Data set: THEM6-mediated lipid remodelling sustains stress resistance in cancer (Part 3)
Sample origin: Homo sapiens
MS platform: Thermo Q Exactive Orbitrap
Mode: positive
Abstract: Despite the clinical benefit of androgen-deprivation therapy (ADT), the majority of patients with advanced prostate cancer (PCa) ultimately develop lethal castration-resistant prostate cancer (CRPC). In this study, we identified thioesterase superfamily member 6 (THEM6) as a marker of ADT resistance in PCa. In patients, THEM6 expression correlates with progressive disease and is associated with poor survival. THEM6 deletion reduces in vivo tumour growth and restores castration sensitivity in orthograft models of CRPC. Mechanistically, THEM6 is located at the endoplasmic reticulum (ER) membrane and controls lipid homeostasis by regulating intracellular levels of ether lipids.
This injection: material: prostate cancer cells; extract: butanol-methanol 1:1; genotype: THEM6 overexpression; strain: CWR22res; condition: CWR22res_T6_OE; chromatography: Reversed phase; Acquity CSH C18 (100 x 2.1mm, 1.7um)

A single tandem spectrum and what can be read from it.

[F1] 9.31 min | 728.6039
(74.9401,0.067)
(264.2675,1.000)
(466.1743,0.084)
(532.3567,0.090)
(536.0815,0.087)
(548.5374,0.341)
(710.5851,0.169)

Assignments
F1 (728.6039): Fragments are those of a hexosylceramide. Mass fits HexCer 18:1;O2/18:0, C42H81NO8, as [M+H]+.
Assigned peaks: 548.5374: C36H70NO2+; 264.2675: C18H34N+
